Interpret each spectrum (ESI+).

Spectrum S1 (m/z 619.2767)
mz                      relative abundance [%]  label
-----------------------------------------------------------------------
619.2772                5.3                     C33H39N4O8+ precursor
495.1960                5.1
494.1927                15.4                    C26H28N3O7+
330.1167                17.2
329.1133                100.0                   C17H17N2O5+
312.1065                10.1
311.1030                39.1                    C17H15N2O4+
303.1709                6.1                     C17H23N2O3+
180.1023                23.5                    C10H14NO2+
166.0867                4.6                     C9H12NO2+
Annotation?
Likely formula C33H38N4O8 ([M+H]+, ion C33H39N4O8+). Eluted at 3.5 min.

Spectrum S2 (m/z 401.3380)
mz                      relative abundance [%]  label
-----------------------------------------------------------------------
401.3377                100.0                   C22H45N2O4+ precursor
384.3311                3.3
384.3095                7.5
383.3278                15.1                    C22H43N2O3+
367.3031                6.1
366.3002                18.5                    C22H40NO3+
365.3164                9.9                     C22H41N2O2+
348.2902                10.0                    C22H38NO2+
298.2383                3.4                     C17H32NO3+
276.1234                3.8
267.2318                6.4                     C17H31O2+
242.1752                5.0                     C13H24NO3+
135.1172                2.5                     C10H15+
121.1014                2.4                     C9H13+
119.0858                3.0                     C9H11+
109.1015                5.3                     C8H13+
107.0857                3.7                     C8H11+
98.0601                 4.6                     C5H8NO+
95.0857                 10.3                    C7H11+
91.8893                 3.2
81.0701                 7.0                     C6H9+
73.0845                 2.7
73.0651                 8.1                     C4H9O+
72.0811                 56.0                    C4H10N+
70.0654                 3.8                     C4H8N+
69.0703                 2.3                     C5H9+
67.0547                 4.4                     C5H7+
55.0548                 4.0                     C4H7+
What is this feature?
Likely formula C22H44N2O4 ([M+H]+, ion C22H45N2O4+). Eluted at 3.6 min.

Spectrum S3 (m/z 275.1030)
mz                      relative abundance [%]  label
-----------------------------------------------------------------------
275.1029                100.0                   C14H15N2O4+ precursor
258.0960                6.0
257.0923                40.4                    C14H13N2O3+
229.0974                6.5                     C13H13N2O2+
201.1030                1.8                     C12H13N2O+
189.0551                5.8                     C11H9O3+
157.0496                2.8                     C7H9O4+
154.1229                1.7
123.0443                8.8                     C7H7O2+
122.0603                2.4                     C7H8NO+
112.0759                3.3                     C6H10NO+
86.0966                 7.8
Annotation?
Likely formula C14H14N2O4 ([M+H]+, ion C14H15N2O4+). Eluted at 3.6 min.

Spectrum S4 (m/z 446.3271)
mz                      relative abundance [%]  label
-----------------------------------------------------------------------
446.3262                4.3                     C27H44NO4+ precursor
430.3320                77.7
429.3196                19.8
428.3163                58.0                    C27H42NO3+
274.2250                20.1
273.2215                100.0                   C19H29O+
256.2143                8.1
255.2109                33.5                    C19H27+
162.1360                4.3
161.1326                39.9                    C12H17+
159.1170                6.5                     C12H15+
157.1056                4.5
156.1021                63.8                    C8H14NO2+
147.1172                6.7                     C11H15+
128.0709                8.6                     C6H10NO2+
Which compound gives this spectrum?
Composition C27H44NO4+; not identified further. Eluted at 3.5 min.

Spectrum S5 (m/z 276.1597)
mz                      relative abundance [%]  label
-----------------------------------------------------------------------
276.1597                100.0                   C16H22NO3+ precursor
258.0960                4.0
257.0923                3.7
191.0710                1.2                     C11H11O3+
154.1229                5.4                     C9H16NO+
153.1153                1.9
149.0600                4.5                     C9H9O2+
138.0918                7.4                     C8H12NO+
128.1074                2.9                     C7H14NO+
124.0478                2.1
123.0443                23.2                    C7H7O2+
112.0759                6.1                     C6H10NO+
87.1000                 1.0
86.0966                 20.0                    C5H12N+
84.0809                 1.3                     C5H10N+
69.0703                 1.7                     C5H9+
Annotation?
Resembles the [M+H]+ spectrum of Piperanine (O=C(C=CCCc1ccc2c(c1)OCO2)N1CCCCC1, m/z 288.1594); the precursor differs by -C. Formula C16H21NO3, [M+H]+. Treat the relationship as a lead only. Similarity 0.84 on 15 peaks. Eluted at 3.5 min.

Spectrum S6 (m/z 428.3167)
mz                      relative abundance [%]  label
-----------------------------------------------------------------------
428.3166                66.2                    C27H42NO3+ precursor
411.3087                10.8
410.3057                43.8                    C27H40NO2+
375.7740                4.1
274.2256                7.8
273.2216                29.6                    C19H29O+
256.2139                4.9
255.2106                23.1                    C19H27+
161.1327                22.7                    C12H17+
138.0918                23.2                    C8H12NO+
137.0795                7.6
136.0761                100.0                   C8H10NO+
121.1014                4.2                     C9H13+
Annotation?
Likely formula C27H41NO3 ([M+H]+, ion C27H42NO3+). Class: Steroids and steroid derivatives. Eluted at 3.6 min.
Candidates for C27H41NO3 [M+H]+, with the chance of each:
Cc1cnc(C(C)C2C(O)CC3C4CCC5CC(O)CCC5(C)C4CCC32C)c(O)c1 (in silico) 0.17
not listed 0.83

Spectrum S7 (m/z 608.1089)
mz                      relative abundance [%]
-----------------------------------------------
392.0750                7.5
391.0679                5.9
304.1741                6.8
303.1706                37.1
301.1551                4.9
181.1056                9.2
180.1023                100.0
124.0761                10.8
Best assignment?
No confident match or formula. Eluted at 3.5 min.

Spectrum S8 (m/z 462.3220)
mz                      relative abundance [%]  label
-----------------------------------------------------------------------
462.3228                24.2                    C27H44NO5+ precursor
445.3147                31.3
444.3115                100.0                   C27H42NO4+
428.3175                9.9
412.6686                6.5
374.3031                6.3
304.3118                7.2
273.2215                51.1                    C19H29O+
255.2116                23.4                    C19H27+
192.1025                6.7                     C11H14NO2+
190.9648                6.0
163.1121                8.7                     C11H15O+
161.1329                24.2                    C12H17+
159.1172                8.7                     C12H15+
156.1021                8.6                     C8H14NO2+
154.0867                9.9                     C8H12NO2+
154.0502                8.4                     C7H8NO3+
152.0574                6.5
147.1173                8.6                     C11H15+
142.0502                10.7                    C6H8NO3+
125.0965                8.3                     C8H13O+
123.1172                7.3                     C9H15+
114.0554                19.6                    C5H8NO2+
95.0857                 9.2                     C7H11+
89.8980                 5.6
75.9812                 5.2
Which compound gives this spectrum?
Likely formula C27H43NO5 ([M+H]+, ion C27H44NO5+). Eluted at 3.5 min.
Candidates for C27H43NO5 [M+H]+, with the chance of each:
CC1C2C(CC3C4CCC5CC(O)CCC5(C)C4CCC32C)OC12NCC(C(=O)O)CC2O (in silico) 0.12
not listed 0.88

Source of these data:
Organism: Homo sapiens
Mass spectrometer: Q Exactive
Preparation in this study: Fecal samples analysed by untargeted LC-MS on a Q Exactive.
Clinical group: inflammatory bowel disease
Material: feces
Title: IBD Stool Samples Metabolomics
MassIVE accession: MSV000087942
